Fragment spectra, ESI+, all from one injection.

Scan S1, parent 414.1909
* 105.0706 : 15 (C8H9+)
* 157.1012 : 35 (C12H13+)
* 159.1175 : 17 (C12H15+)
* 170.0449 : 30 (C7H8NO4+)
* 183.1171 : 25 (C14H15+)
* 185.0961 : 18 (C13H13O+)
* 185.1329 : 62 (C14H17+)
* 211.1120 : 73 (C15H15O+)
* 212.1175 : 19
* 213.1276 : 100 (C15H17O+)
* 237.1274 : 27 (C17H17O+)
* 239.1068 : 76 (C16H15O2+)
* 240.1113 : 16
* 241.1224 : 57 (C16H17O2+)
* 243.1387 : 16 (C16H19O2+)
* 245.1537 : 19 (C16H21O2+)
* 253.1223 : 23 (C17H17O2+)
* 263.1064 : 25
* 265.1228 : 44 (C18H17O2+)
* 283.1320 : 16
* 291.1371 : 16
* 293.1169 : 17
* 293.1531 : 25
* 308.1641 : 21 (C17H24O5+•)
* 318.1496 : 39 (C21H20NO2+ (loss of C2H8O4))
* 319.1262 : 20
* 320.1670 : 26 (C21H22NO2+ (loss of C2H6O4))
* 321.1478 : 17
* 325.1426 : 18
* 336.1594 : 92 (C21H22NO3+ (loss of C2H6O3))
* 338.1770 : 25 (C21H24NO3+ (loss of C2H4O3))
* 346.1454 : 19 (C22H20NO3+ (loss of CH8O3))
* 354.1711 : 29 (C21H24NO4+ (loss of C2H4O2))
* 364.1552 : 29 (C22H22NO4+ (loss of CH6O2))
* 366.1711 : 18 (C22H24NO4+ (loss of CH4O2))
* 375.0470 : 21
Call: Ion C23H28NO6+, likely [M+H]+ of C23H27NO6; structure open. (p = 0.91). Retention time: 11.1 min.

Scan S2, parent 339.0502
* 67.0550 : 1
* 69.0708 : 1
* 71.0866 : 4
* 81.0706 : 1
* 83.0862 : 1
* 93.0706 : 1
* 95.0863 : 2
* 101.0604 : 2
* 105.0705 : 13
* 106.0736 : 2
* 115.0758 : 1
* 117.0551 : 2
* 121.0650 : 3
* 133.1017 : 1
* 135.0808 : 3
* 213.1272 : 1
* 241.1217 : 1
* 261.0425 : 1
* 311.0550 : 29 (C17H11O6+ (loss of CO))
* 312.0590 : 6
* 322.1447 : 1
* 337.0688 : 1
* 337.2350 : 3
* 339.0501 : 100 (precursor)
Call: The ion is C18H11O7+. May be an in-source fragment. (p = 0.93). Retention time: 11.1 min.

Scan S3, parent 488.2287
* 101.0605 : 17 (C5H9O2+)
* 115.0756 : 20 (C6H11O2+)
* 124.0400 : 15 (C6H6NO2+)
* 154.0503 : 24 (C7H8NO3+)
* 157.1013 : 37 (C12H13+)
* 169.0231 : 31
* 170.0450 : 24 (C7H8NO4+)
* 173.0957 : 16
* 183.1176 : 19 (C14H15+)
* 185.0969 : 22 (C13H13O+)
* 185.1329 : 53 (C14H17+)
* 187.0338 : 15
* 211.1121 : 40 (C15H15O+)
* 212.1165 : 15
* 213.1278 : 100 (C15H17O+)
* 229.0810 : 26
* 235.1115 : 16
* 237.1279 : 35 (C17H17O+)
* 239.1068 : 70 (C16H15O2+)
* 240.1111 : 21
* 241.1224 : 49 (C16H17O2+)
* 253.1221 : 21
* 263.1069 : 25 (C18H15O2+)
* 265.1225 : 56 (C18H17O2+)
* 275.1431 : 19 (C20H19O+)
* 281.1177 : 22 (C18H17O3+)
* 283.1337 : 18 (C18H19O3+)
* 308.1634 : 16 (C17H24O5+•)
* 318.1490 : 52
* 319.1336 : 24
* 336.1598 : 45 (C21H22NO3+)
* 337.1666 : 17 (C18H25O6+)
* 346.1438 : 24 (C19H22O6+•)
* 364.1543 : 28 (C19H24O7+•)
* 376.1548 : 39 (C23H22NO4+)
* 453.2253 : 40
Call: Ion C26H34NO8+, likely [M+H]+ of C26H33NO8; structure open. (p = 0.91). Retention time: 11.2 min.

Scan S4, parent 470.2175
* 59.0503 : 53 (C3H7O+)
* 73.0657 : 12 (C4H9O+)
* 89.0604 : 11
* 101.0606 : 16 (C5H9O2+)
* 103.0762 : 15 (C5H11O2+)
* 107.0497 : 23 (C7H7O+)
* 115.0756 : 15 (C6H11O2+)
* 115.1117 : 9 (C7H15O+)
* 135.0807 : 12 (C9H11O+)
* 154.0481 : 13
* 167.0263 : 22
* 168.0293 : 20 (C7H6NO4+)
* 169.0228 : 100
* 183.1172 : 11 (C14H15+)
* 185.1328 : 44 (C14H17+)
* 187.0336 : 45
* 211.1123 : 23 (C15H15O+)
* 213.1276 : 36 (C15H17O+)
* 227.0831 : 10
* 229.0805 : 31
* 237.1277 : 25 (C17H17O+)
* 239.1070 : 40 (C16H15O2+)
* 241.1221 : 12 (C16H17O2+)
* 245.1534 : 13 (C16H21O2+)
* 253.1207 : 14
* 263.1063 : 16
* 265.1229 : 40 (C18H17O2+)
* 267.1383 : 13 (C18H19O2+)
* 275.1424 : 11
* 281.1172 : 11 (C18H17O3+)
* 318.1493 : 37 (C21H20NO2+)
* 336.1584 : 22 (C18H24O6+•)
* 337.1385 : 35
* 338.1424 : 23
* 346.1444 : 14
* 364.1551 : 18 (C22H22NO4+)
Call: The ion is C26H32NO7+. This ion alone may not settle the call. (p = 0.93). Retention time: 11.2 min.

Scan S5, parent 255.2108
* 57.0709 : 4 (C4H9+)
* 67.0552 : 3 (C5H7+)
* 69.0708 : 5 (C5H9+)
* 71.0500 : 3
* 71.0863 : 4 (C5H11+)
* 81.0707 : 9 (C6H9+)
* 83.0866 : 4 (C6H11+)
* 93.0707 : 7 (C7H9+)
* 95.0863 : 12 (C7H11+)
* 101.0604 : 3
* 105.0703 : 5 (C8H9+)
* 107.0861 : 11 (C8H11+)
* 109.1015 : 8 (C8H13+)
* 113.0602 : 13
* 113.9638 : 3
* 119.0861 : 5 (C9H11+)
* 121.1016 : 6 (C9H13+)
* 131.0858 : 6 (C10H11+)
* 133.1014 : 3 (C10H13+)
* 145.1014 : 7 (C11H13+)
* 147.1169 : 7 (C11H15+)
* 149.1324 : 6 (C11H17+)
* 157.1013 : 5 (C12H13+ (loss of C7H14))
* 159.1169 : 9 (C12H15+ (loss of C7H12))
* 161.1324 : 10 (C12H17+ (loss of C7H10))
* 171.0104 : 4
* 173.1326 : 20 (C13H17+ (loss of C6H10))
* 175.1487 : 6 (C13H19+ (loss of C6H8))
* 185.1329 : 6 (C14H17+ (loss of C5H10))
* 195.1382 : 8
* 196.0611 : 3
* 199.1484 : 20 (C15H19+ (loss of C4H8))
* 200.1527 : 4
* 213.1639 : 6 (C16H21+ (loss of C3H6))
* 227.1797 : 4 (C17H23+ (loss of C2H4))
* 255.2106 : 100 (precursor)
Call: The ion is C19H27+. (p = 1.00). Retention time: 11.2 min.

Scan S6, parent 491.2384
* 55.0190 : 49 (C3H3O+)
* 101.0604 : 19 (C5H9O2+)
* 117.0549 : 24 (C5H9O3+)
* 126.0553 : 22 (C6H8NO2+)
* 135.0807 : 23 (C9H11O+)
* 154.0501 : 25 (C7H8NO3+)
* 157.1013 : 32 (C12H13+)
* 170.0448 : 38 (C7H8NO4+)
* 183.1169 : 20 (C14H15+)
* 185.0972 : 26 (C13H13O+)
* 185.1329 : 70 (C14H17+)
* 191.1070 : 21 (C12H15O2+)
* 211.1122 : 39 (C15H15O+)
* 213.1279 : 75 (C15H17O+)
* 214.1305 : 19
* 237.1273 : 51 (C17H17O+)
* 239.1067 : 51 (C16H15O2+)
* 241.1226 : 46 (C16H17O2+)
* 253.1220 : 33
* 255.1378 : 25 (C17H19O2+)
* 263.1062 : 27
* 265.1223 : 100 (C18H17O2+)
* 281.1168 : 27
* 283.1326 : 41
* 293.1171 : 28
* 311.1284 : 29 (C19H19O4+)
* 318.1491 : 41
* 319.1299 : 50 (C16H19N2O5+)
* 325.1430 : 19
* 336.1595 : 37 (C18H24O6+•)
* 346.1429 : 30 (C19H22O6+•)
* 364.1539 : 31 (C19H24O7+•)
* 382.1645 : 19 (C19H26O8+•)
* 427.2952 : 32
* 473.3009 : 79
* 474.3040 : 22
Call: Ion C25H35N2O8+, likely [M+NH4]+ of C25H31NO8; structure open. (p = 0.92). Retention time: 11.2 min.
Structure candidates for C25H31NO8 [M+NH4]+, most likely first: 12% CC=C(C=C(C)C=C(C)C=CC=C(C)C(=O)C12OC1C(O)(CCOC(C)=O)NC2=O)C(=O)OC (in silico); 88% none of these

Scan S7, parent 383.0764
* 105.0705 : 2
* 151.0391 : 9 (C8H7O3+)
* 233.0807 : 5
* 339.0863 : 5 (C19H15O6+ (loss of CO2))
* 341.0657 : 44 (C18H13O7+ (loss of C2H2O))
* 342.0692 : 11
* 351.0501 : 100 (C19H11O7+ (loss of CH4O))
* 352.0534 : 23
* 353.0557 : 3
* 383.0760 : 4 (precursor)
Call: The ion is C20H15O8+. This ion alone may not settle the call. (p = 0.97). Retention time: 11.3 min.

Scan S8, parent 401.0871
* 100.1128 : 3
* 101.0604 : 3
* 115.0757 : 2
* 121.0652 : 7 (C8H9O+)
* 135.0807 : 2
* 154.0495 : 2
* 159.1017 : 10
* 213.1275 : 3
* 241.1231 : 2
* 253.1230 : 2
* 273.0756 : 4
* 283.0604 : 14 (C16H11O5+)
* 284.0628 : 3
* 285.0403 : 3
* 301.0709 : 43 (C16H13O6+)
* 302.0742 : 8
* 327.0500 : 84 (C17H11O7+ (loss of C3H6O2))
* 328.0533 : 17
* 339.0858 : 4
* 341.0656 : 37 (C18H13O7+ (loss of C2H4O2))
* 342.0689 : 9
* 351.0499 : 100 (C19H11O7+ (loss of CH6O2))
* 352.0532 : 22
* 353.0572 : 3
* 383.0766 : 6 (C20H15O8+ (loss of H2O))
* 399.2459 : 3
Call: The ion is C20H17O9+. (p = 0.99). Retention time: 11.3 min.

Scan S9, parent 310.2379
* 67.0552 : 5 (C5H7+)
* 69.0710 : 4 (C5H9+)
* 71.0864 : 2
* 81.0708 : 18 (C6H9+)
* 86.0972 : 72 (C5H12N+)
* 87.1005 : 4
* 95.0863 : 31 (C7H11+)
* 96.0896 : 2
* 101.0605 : 3
* 105.0705 : 24 (C8H9+)
* 109.1017 : 5 (C8H13+)
* 121.1014 : 2
* 132.1024 : 100 (C6H14NO2+)
* 133.1061 : 7
* 135.0808 : 53 (C9H11O+)
* 135.1169 : 4
* 137.1328 : 23 (C10H17+)
* 138.1362 : 2
* 151.1482 : 5 (C11H19+)
* 161.1329 : 4
* 179.1433 : 6 (C12H19O+)
* 193.0501 : 4
* 193.1225 : 5 (C12H17O2+)
* 195.0658 : 3
* 209.1173 : 3
* 213.1284 : 2
* 234.1491 : 3
* 237.1077 : 3
* 264.2321 : 15 (C17H30NO+ (loss of CH2O2))
* 265.1223 : 5
* 265.2357 : 4
* 283.1321 : 3
* 310.2380 : 32 (precursor)
Call: Ion C18H32NO3+, likely [M+H]+ of C18H31NO3; structure open. (p = 0.95). Retention time: 11.3 min.

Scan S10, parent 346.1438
* 60.0455 : 27 (C2H6NO+)
* 88.0766 : 16 (C4H10NO+)
* 95.0499 : 5 (C6H7O+)
* 113.0602 : 4 (C6H9O2+)
* 115.0757 : 3
* 173.0815 : 6
* 185.1335 : 3
* 213.1278 : 12
* 214.1313 : 3
* 235.1116 : 4
* 237.1283 : 5 (C17H17O+)
* 241.1226 : 13 (C16H17O2+)
* 245.1326 : 4
* 262.1584 : 3
* 263.1068 : 100 (C18H15O2+ (loss of C4H5NO))
* 264.1099 : 21
* 265.1225 : 16 (C18H17O2+ (loss of C4H3NO))
* 266.1252 : 4
* 273.1262 : 3
* 275.1379 : 3
* 282.2797 : 12
* 283.2823 : 3
* 288.1383 : 9 (C20H18NO+ (loss of C2H2O2))
* 290.1537 : 12 (C20H20NO+ (loss of C2O2))
* 300.1390 : 2
* 300.2901 : 12
* 301.2921 : 4
* 302.1548 : 4 (C21H20NO+ (loss of CO2))
* 303.1249 : 12
* 316.0965 : 3
* 318.1492 : 48 (C21H20NO2+ (loss of CO))
* 319.1549 : 11
* 331.1201 : 21 (C21H17NO3+•)
* 332.1251 : 5
* 344.3164 : 3
* 346.1439 : 29 (precursor)
Call: The ion is C22H20NO3+. This ion alone may not settle the call. (p = 0.96). Retention time: 11.3 min.

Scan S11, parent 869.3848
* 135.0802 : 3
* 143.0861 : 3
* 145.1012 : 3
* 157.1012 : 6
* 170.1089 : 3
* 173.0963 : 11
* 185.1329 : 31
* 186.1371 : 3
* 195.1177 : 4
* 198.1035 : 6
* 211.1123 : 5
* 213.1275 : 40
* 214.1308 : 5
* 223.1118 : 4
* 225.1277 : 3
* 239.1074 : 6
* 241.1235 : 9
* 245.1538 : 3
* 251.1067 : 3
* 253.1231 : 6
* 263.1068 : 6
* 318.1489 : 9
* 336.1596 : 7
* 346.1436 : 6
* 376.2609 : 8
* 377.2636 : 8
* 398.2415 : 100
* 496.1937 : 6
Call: No annotation. Retention time: 11.4 min.

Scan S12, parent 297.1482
* 67.0552 : 4
* 69.0710 : 3
* 71.0865 : 2
* 81.0708 : 4 (C6H9+)
* 83.0864 : 2
* 85.0293 : 3
* 95.0863 : 5 (C7H11+)
* 97.1021 : 2
* 101.0604 : 4 (C5H9O2+)
* 105.0706 : 2
* 107.0862 : 3
* 109.1017 : 5 (C8H13+)
* 125.0970 : 2
* 133.1017 : 3
* 135.1169 : 3
* 203.0771 : 2
* 209.1328 : 43 (C16H17+ (loss of C3H4O3))
* 210.1362 : 8
* 221.1353 : 3
* 223.0755 : 5 (C15H11O2+ (loss of C4H10O))
* 227.0756 : 3
* 235.1122 : 3
* 237.1274 : 61 (C17H17O+ (loss of C2H4O2))
* 238.1313 : 15
* 239.1445 : 3
* 250.0989 : 14 (C17H14O2+•)
* 251.1026 : 3
* 265.1223 : 100 (C18H17O2+ (loss of CH4O))
* 266.1258 : 23
* 267.1374 : 6
* 268.1409 : 2
* 277.2172 : 3
* 281.0813 : 4
* 283.1328 : 5 (C18H19O3+ (loss of CH2))
* 295.1318 : 2
* 297.1477 : 3 (precursor)
Call: The ion is C19H21O3+. (p = 0.95). Retention time: 11.4 min.

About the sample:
Organism or sample type: Fusarium fujikuroi
Instrument: Q Exactive
Sample: material: culture extract; treatment: conditioned medium of R. solanacearum ΔrmyA mutant (no ralsolamycin); medium: low-nitrogen ICI medium (6 mM NH4NO3)
Data set: Fusarium
Tags: Co-Culture 10% ICI 100% ICI
